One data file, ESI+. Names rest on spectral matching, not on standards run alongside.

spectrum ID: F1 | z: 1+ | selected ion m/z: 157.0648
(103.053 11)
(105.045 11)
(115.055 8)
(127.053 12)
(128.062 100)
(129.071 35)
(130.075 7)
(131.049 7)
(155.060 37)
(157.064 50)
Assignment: Main product ions: 129.071 C10H9+, 127.053 C10H7+, 103.053 C8H7+. Ion formula C11H9O+; adduct and structure open. tR 5.3 min.

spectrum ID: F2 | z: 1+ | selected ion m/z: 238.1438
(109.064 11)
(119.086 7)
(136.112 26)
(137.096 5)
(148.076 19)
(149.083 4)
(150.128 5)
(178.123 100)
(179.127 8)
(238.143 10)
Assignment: Main product ions: 178.123 C11H16NO+, 150.128 C10H16N+, 148.076 C9H10NO+, 137.096 C9H13O+, 136.112 C9H14N+, 119.086 C9H11+. Ion C13H20NO3+, likely [M+H]+ of C13H19NO3; structure open. tR 5.4 min.

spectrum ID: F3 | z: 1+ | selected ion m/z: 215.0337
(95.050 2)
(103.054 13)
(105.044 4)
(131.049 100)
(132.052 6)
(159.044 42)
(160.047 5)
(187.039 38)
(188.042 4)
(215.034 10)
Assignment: Ion formula C12H7O4+; adduct and structure open. tR 5.6 min.

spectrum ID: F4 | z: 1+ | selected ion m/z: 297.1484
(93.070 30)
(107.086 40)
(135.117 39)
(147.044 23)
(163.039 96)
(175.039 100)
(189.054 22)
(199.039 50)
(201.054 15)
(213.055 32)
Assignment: Main product ions: 199.039 C12H7O3+, 175.039 C10H7O3+, 163.039 C9H7O3+, 107.086 C8H11+. Ion formula C19H21O3+; adduct and structure open. tR 5.2 min.

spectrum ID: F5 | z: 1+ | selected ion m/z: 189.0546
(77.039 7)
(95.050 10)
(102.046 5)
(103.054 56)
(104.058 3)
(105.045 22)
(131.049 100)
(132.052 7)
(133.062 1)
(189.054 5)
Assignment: Ion formula C11H9O3+; adduct and structure open. Possibly formed in the source. Possibly an in-source product of F4. tR 5.3 min.

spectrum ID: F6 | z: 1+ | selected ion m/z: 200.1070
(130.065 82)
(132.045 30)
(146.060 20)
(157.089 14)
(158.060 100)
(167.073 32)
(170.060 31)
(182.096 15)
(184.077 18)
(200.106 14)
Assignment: Peaks explained: 158.060 C10H8NO+, 130.065 C9H8N+. Ion C13H14NO+, likely [M+H]+ of C13H13NO; structure open. tR 5.5 min.
Chance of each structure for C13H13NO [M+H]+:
- 3-(3'-Methyl-2'-butenylidene)-2-indolinone, CC(C)=CC=C1C(=O)Nc2ccccc21 (0.18)
- 2-(3-methylbut-2-enylidene)-1H-indol-3-one, CC(C)=CC=C1Nc2ccccc2C1=O (0.14)
- 7,7-dimethyl-1H-pyrano[2,3-g]indole, CC1(C)C=Cc2c(ccc3cc[nH]c23)O1 (0.06)
- something else (0.62)

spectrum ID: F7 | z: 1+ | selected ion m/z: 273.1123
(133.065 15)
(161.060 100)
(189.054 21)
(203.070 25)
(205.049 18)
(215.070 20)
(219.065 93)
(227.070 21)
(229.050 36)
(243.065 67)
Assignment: Fragment formulas: 243.065 C14H11O4+, 229.050 C13H9O4+, 227.070 C14H11O3+, 219.065 C12H11O4+, 203.070 C12H11O3+, 161.060 C10H9O2+. Ion formula C16H17O4+; adduct and structure open. Class: Coumarins and derivatives. tR 5.3 min.

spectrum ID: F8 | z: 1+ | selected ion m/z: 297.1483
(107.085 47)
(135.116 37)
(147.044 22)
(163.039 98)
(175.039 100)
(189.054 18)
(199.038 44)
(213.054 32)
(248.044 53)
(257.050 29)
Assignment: Peaks explained: 199.038 C12H7O3+, 175.039 C10H7O3+, 163.039 C9H7O3+, 107.085 C8H11+. Ion formula C19H21O3+; adduct and structure open. Class: Prenol lipids. tR 6.0 min.

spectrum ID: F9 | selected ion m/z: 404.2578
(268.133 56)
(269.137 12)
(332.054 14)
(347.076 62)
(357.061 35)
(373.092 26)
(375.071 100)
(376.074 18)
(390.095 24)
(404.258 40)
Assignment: No annotation. tR 6.2 min.

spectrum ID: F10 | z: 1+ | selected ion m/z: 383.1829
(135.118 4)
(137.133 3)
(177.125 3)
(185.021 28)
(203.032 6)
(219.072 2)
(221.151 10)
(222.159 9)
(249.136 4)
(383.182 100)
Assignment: Fragment formulas: 221.151 C12H22NaO2+, 203.032 C9H8NaO4+, 185.021 C9H6NaO3+. Ion C21H28NaO5+, likely [M+Na]+ of C21H28O5; structure open. Class: Coumarins and derivatives. tR 6.4 min.
Chance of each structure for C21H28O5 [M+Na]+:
- 7'-O-Ethylmarmi, CCOC(C)(C)C(O)CCC(C)=CCOc1ccc2ccc(=O)oc2c1 (0.45)
- CCOC(CCC(C)=CCOc1ccc2ccc(=O)oc2c1)C(C)(C)O (in silico) (0.03)
- something else (0.52)

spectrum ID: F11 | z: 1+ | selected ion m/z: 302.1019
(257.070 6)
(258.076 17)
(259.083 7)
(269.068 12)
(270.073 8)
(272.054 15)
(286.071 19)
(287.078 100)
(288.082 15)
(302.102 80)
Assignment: Main product ions: 286.071 C15H12NO5+, 258.076 C14H12NO4+. Ion C16H16NO5+, likely [M+H]+ of C16H15NO5; structure open. tR 5.8 min.
Chance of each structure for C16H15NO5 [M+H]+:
- Citpressine I, COc1cc(O)c2c(=O)c3ccc(O)c(OC)c3n(C)c2c1 (0.22)
- 1-hydroxy-3,5,6-trimethoxy-10H-acridin-9-one, COc1cc(O)c2c(=O)c3ccc(OC)c(OC)c3[nH]c2c1 (0.04)
- grandisine I, COc1cc(O)c2c(=O)c3ccc(OC)c(O)c3n(C)c2c1 (0.04)
- something else (0.70)

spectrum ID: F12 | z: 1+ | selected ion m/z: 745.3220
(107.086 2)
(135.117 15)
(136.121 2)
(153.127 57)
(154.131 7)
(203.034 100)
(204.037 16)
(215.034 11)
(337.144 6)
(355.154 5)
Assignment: Fragment formulas: 203.034 C11H7O4+, 153.127 C10H17O+. Ion formula C42H49O12+; adduct and structure open. Class: Coumarins and derivatives. tR 5.6 min.
Chance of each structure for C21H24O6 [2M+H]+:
- 6',7'-Dihydroxybergamottin, CC(=CCOc1c2ccoc2cc2oc(=O)ccc12)CCC(O)C(C)(C)O (0.30)
- CC(=CCOc1c2occc2cc2ccc(=O)oc12)CCC(O)C(C)(C)O (0.28)
- something else (0.42)

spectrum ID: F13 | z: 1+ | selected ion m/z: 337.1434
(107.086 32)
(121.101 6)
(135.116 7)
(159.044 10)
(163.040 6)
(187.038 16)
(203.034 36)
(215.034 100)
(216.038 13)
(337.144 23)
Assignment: Fragments: 215.034 C12H7O4+, 203.034 C11H7O4+, 187.038 C11H7O3+, 159.044 C10H7O2+, 121.101 C9H13+, 107.086 C8H11+. Ion formula C21H21O4+; adduct and structure open. tR 5.6 min.

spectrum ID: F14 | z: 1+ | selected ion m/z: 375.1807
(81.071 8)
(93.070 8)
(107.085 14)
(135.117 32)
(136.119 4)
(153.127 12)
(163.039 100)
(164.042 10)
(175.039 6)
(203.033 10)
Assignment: Main product ions: 163.039 C9H7O3+, 153.127 C10H17O+, 135.117 C10H15+, 107.085 C8H11+. Ion C21H27O6+, likely [M+H]+ of C21H26O6; structure open. Class: Coumarins and derivatives. tR 5.9 min.

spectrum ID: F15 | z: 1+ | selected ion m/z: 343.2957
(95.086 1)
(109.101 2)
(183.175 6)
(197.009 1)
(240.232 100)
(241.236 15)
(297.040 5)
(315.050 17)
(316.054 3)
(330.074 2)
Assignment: Fragments: 240.232 C15H30NO+, 183.175 C12H23O+. Ion formula C19H39N2O3+; adduct and structure open. Class: Carboxylic acids and derivatives. tR 5.7 min.

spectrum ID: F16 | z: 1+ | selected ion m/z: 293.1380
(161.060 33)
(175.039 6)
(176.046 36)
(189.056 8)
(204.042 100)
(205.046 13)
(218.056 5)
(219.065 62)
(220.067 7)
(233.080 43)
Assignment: Main product ions: 233.080 C13H13O4+, 219.065 C12H11O4+, 161.060 C10H9O2+. Ion C16H21O5+, likely [M+H]+ of C16H20O5; structure open. Class: Coumarins and derivatives. tR 5.5 min.

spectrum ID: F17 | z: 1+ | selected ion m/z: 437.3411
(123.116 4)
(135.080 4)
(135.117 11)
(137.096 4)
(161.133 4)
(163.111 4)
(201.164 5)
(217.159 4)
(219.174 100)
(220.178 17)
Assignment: Peaks explained: 219.174 C15H23O+, 201.164 C15H21+, 135.117 C10H15+. Ion formula C30H45O2+; adduct and structure open. Class: Prenol lipids. tR 6.7 min.

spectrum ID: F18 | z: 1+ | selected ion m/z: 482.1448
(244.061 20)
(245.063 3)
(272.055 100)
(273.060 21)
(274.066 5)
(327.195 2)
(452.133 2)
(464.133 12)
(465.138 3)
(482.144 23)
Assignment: Fragments: 464.133 C25H22NO8+, 272.055 C14H10NO5+, 244.061 C13H10NO4+. Ion C25H24NO9+, likely [M+H]+ of C25H23NO9; structure open. tR 5.7 min.

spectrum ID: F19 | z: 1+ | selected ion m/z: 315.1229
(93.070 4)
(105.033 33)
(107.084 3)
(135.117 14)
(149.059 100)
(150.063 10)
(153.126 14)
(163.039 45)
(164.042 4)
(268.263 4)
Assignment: Fragment formulas: 163.039 C9H7O3+, 149.059 C9H9O2+, 105.033 C7H5O+. Ion C18H19O5+, likely [M+H]+ of C18H18O5; structure open. tR 6.5 min.
Chance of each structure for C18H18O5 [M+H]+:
- Diethylene glycol dibenzoate, O=C(OCCOCCOC(=O)c1ccccc1)c1ccccc1 (0.48)
- something else (0.52)

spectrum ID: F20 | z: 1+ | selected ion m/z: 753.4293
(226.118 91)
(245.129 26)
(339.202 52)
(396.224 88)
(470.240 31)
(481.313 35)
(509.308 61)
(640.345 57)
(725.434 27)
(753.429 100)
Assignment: Main product ions: 640.345 C32H46N7O7+, 509.308 C24H41N6O6+, 481.313 C23H41N6O5+, 396.224 C18H30N5O5+, 339.202 C16H27N4O4+, 226.118 C10H16N3O3+. Ion C38H57N8O8+, likely [M+H]+ of C38H56N8O8; structure open. Class: Carboxylic acids and derivatives. tR 5.2 min.

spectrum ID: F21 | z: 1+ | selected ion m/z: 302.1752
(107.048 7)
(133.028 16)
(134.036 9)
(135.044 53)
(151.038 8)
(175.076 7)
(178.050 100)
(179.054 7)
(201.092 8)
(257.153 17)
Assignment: Fragment formulas: 178.050 C9H8NO3+, 135.044 C8H7O2+. Ion C18H24NO3+, likely [M+H]+ of C18H23NO3; structure open. tR 6.7 min.

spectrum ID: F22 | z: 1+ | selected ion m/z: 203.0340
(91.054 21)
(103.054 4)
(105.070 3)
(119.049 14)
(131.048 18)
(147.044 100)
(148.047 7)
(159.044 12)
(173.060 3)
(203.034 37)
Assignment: Fragment formulas: 159.044 C10H7O2+, 147.044 C9H7O2+, 119.049 C8H7O+, 103.054 C8H7+. Ion formula C11H7O4+; adduct and structure open. Class: Coumarins and derivatives. tR 6.3 min.

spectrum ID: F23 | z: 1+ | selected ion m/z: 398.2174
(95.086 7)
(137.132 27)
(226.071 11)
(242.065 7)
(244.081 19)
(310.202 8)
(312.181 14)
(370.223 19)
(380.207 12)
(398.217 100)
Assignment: Fragments: 370.223 C19H32NO6+, 312.181 C16H26NO5+, 244.081 C10H14NO6+, 137.132 C10H17+. Ion formula C20H32NO7+; adduct and structure open. tR 5.4 min.

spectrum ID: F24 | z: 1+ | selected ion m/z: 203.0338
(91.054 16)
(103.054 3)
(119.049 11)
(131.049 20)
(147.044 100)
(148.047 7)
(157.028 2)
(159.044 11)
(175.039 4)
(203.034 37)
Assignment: Assigned ions: 147.044 C9H7O2+, 131.049 C9H7O+, 119.049 C8H7O+. Ion formula C11H7O4+; adduct and structure open. tR 5.6 min.

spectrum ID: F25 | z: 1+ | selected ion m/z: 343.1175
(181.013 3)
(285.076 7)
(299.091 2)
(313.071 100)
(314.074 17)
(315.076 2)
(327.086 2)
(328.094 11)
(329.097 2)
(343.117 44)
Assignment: Peaks explained: 313.071 C17H13O6+, 285.076 C16H13O5+, 181.013 C8H5O5+. Level 2: 6-Demethoxytangeretin | C19H18O6 | [M+H]+ | COc1ccc(-c2cc(=O)c3c(OC)cc(OC)c(OC)c3o2)cc1. (Phenylpropanoids and polyketides > Flavonoids). tR 5.5 min.

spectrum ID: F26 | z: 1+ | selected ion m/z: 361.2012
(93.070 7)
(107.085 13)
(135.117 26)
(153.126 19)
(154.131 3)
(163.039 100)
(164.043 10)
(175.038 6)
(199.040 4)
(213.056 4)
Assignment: Peaks explained: 163.039 C9H7O3+, 135.117 C10H15+. Ion C21H29O5+, likely [M+H]+ of C21H28O5; structure open. Class: Coumarins and derivatives. tR 6.4 min.
Chance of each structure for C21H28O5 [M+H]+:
- 7'-O-Ethylmarmi, CCOC(C)(C)C(O)CCC(C)=CCOc1ccc2ccc(=O)oc2c1 (0.50)
- CCOC(CCC(C)=CCOc1ccc2ccc(=O)oc2c1)C(C)(C)O (in silico) (0.03)
- something else (0.47)

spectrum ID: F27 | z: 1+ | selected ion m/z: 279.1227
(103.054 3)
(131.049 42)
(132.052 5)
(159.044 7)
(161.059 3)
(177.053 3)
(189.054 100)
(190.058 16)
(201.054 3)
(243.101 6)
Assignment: Assigned ions: 189.054 C11H9O3+, 131.049 C9H7O+. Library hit: Meranzin; C15H18O5; [M+H]+; COc1ccc2ccc(=O)oc2c1CC(O)C(C)(C)O. Compound class: Coumarins and derivatives. tR 5.4 min.

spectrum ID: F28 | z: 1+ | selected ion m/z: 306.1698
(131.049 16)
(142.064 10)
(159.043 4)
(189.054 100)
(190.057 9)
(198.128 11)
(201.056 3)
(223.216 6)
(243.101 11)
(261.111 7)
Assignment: Fragments: 261.111 C15H17O4+, 243.101 C15H15O3+, 198.128 C14H16N+, 189.054 C11H9O3+, 159.043 C10H7O2+, 131.049 C9H7O+. Ion formula C17H24NO4+; adduct and structure open. Class: Coumarins and derivatives. tR 5.4 min.

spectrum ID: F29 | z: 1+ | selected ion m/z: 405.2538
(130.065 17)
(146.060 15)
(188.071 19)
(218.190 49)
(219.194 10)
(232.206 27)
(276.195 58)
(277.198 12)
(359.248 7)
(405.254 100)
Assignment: Peaks explained: 276.195 C17H26NO2+, 232.206 C16H26N+, 218.190 C15H24N+, 188.071 C11H10NO2+. Ion formula probably C26H33N2O2+. tR 5.6 min.

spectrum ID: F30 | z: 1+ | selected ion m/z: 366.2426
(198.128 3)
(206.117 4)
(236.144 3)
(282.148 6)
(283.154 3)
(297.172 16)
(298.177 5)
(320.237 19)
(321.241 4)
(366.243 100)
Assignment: Peaks explained: 320.237 C23H30N+, 282.148 C18H20NO2+, 236.144 C17H18N+, 206.117 C12H16NO2+, 198.128 C14H16N+. Ion C24H32NO2+, likely [M+H]+ of C24H31NO2; structure open. tR 5.7 min.

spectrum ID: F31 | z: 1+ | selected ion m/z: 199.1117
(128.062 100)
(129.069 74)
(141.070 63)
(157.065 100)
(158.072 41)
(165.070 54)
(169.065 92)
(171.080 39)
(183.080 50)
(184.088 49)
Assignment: Fragments: 169.065 C12H9O+, 157.065 C11H9O+. Ion formula C14H15O+; adduct and structure open. tR 5.3 min.

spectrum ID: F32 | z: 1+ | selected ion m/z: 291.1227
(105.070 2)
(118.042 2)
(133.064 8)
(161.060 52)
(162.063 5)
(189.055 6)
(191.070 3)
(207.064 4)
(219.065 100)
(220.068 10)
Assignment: Fragment formulas: 219.065 C12H11O4+, 189.055 C11H9O3+, 161.060 C10H9O2+, 133.064 C9H9O+. Ion C16H19O5+, likely [M+H]+ of C16H18O5; structure open. tR 5.6 min.
Chance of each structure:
- Isosibiricin, COc1cc(OC)c2ccc(=O)oc2c1CC(=O)C(C)C as [M+H]+ (0.10)
- Sibiricin, COc1cc(OC)c2ccc(=O)oc2c1CC1OC1(C)C as [M+H]+ (0.04)
- Isomexoticin, COc1cc(OC)c2ccc(=O)oc2c1CC(O)C(C)(C)O as [M+H-H2O]+ (0.03)
- something else (0.83)

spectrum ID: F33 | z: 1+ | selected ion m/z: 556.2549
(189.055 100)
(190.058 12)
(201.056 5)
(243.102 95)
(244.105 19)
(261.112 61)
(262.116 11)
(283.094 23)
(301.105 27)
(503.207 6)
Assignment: Fragment formulas: 503.207 C30H31O7+, 261.112 C15H17O4+, 243.102 C15H15O3+, 189.055 C11H9O3+. Ion C30H38NO9+, likely [M+NH4]+ of C30H34O9; structure open. Class: Coumarins and derivatives. tR 6.4 min.
Chance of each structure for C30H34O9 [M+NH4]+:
- COc1ccc2c(c1CC(O)C(C)(C)O)OC1(C=C2)OC(Cc2c(OC)ccc3ccc(=O)oc23)C(C)(C)O1 (0.19)
- COc1ccc2ccc(=O)oc2c1CC(OC(Cc1c(OC)ccc2ccc(=O)oc12)C(C)(C)O)C(C)(C)O (in silico) (0.14)
- something else (0.67)

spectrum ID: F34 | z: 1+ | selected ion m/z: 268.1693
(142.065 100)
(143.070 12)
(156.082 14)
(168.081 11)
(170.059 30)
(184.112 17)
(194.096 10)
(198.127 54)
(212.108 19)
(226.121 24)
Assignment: Main product ions: 198.127 C14H16N+, 142.065 C10H8N+. Ion formula C18H22NO+; adduct and structure open. Class: Indoles and derivatives. tR 6.2 min.

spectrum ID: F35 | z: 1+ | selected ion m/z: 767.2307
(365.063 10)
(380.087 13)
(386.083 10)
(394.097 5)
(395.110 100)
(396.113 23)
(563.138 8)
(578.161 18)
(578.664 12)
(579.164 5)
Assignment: Fragment formulas: 395.110 C20H20NaO7+, 365.063 C18H14NaO7+. Ion formula C40H40NaO14+; adduct and structure open. Class: Flavonoids. tR 6.1 min.

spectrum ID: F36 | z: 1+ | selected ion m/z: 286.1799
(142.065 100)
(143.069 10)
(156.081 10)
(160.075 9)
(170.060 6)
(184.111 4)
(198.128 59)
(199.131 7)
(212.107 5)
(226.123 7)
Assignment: Fragment formulas: 226.123 C15H16NO+, 198.128 C14H16N+, 170.060 C11H8NO+, 160.075 C10H10NO+, 156.081 C11H10N+, 142.065 C10H8N+. Ion C18H24NO2+, likely [M+H]+ of C18H23NO2; structure open. tR 6.2 min.

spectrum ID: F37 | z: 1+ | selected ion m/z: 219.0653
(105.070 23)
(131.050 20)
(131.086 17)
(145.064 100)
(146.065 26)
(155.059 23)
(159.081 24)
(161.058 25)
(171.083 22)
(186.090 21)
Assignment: Peaks explained: 145.064 C10H9O+, 131.086 C10H11+, 131.050 C9H7O+, 105.070 C8H9+. Ion formula C12H11O4+; adduct and structure open. tR 5.3 min.

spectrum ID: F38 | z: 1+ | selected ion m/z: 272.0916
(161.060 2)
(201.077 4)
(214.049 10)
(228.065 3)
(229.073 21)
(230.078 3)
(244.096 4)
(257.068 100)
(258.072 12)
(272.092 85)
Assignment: Fragments: 244.096 C14H14NO3+, 214.049 C12H8NO3+. Ion C15H14NO4+, likely [M+H]+ of C15H13NO4; structure open. tR 5.6 min.
Chance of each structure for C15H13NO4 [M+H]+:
- 6,8-dimethoxy-3-methyl-9H-carbazole-1,4-dione, COc1cc(OC)c2[nH]c3c(c2c1)C(=O)C(C)=CC3=O (0.10)
- 5,7-dimethoxy-3-methyl-9H-carbazole-1,4-dione, COc1cc(OC)c2c3c([nH]c2c1)C(=O)C=C(C)C3=O (0.07)
- 3,6-dimethoxy-2-methyl-9H-carbazole-1,4-dione, COC1=C(C)C(=O)c2[nH]c3ccc(OC)cc3c2C1=O (0.04)
- 8-hydroxy-3,7-dimethoxy-4-methylindeno[1,2-b]pyridin-5-one, COc1cc2c(cc1O)-c1ncc(OC)c(C)c1C2=O (0.03)
- something else (0.76)

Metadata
Source given for the study: food metagenome
Acquired on: maXis
Method: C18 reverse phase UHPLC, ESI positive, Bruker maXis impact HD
Extract: ethanol-water (19:1)
Food category: food_source_plant
Material: Orange_peel
Setting: solid material, frozen
Dataset: GFOP - Food - Beverage - Data set 1
Tags: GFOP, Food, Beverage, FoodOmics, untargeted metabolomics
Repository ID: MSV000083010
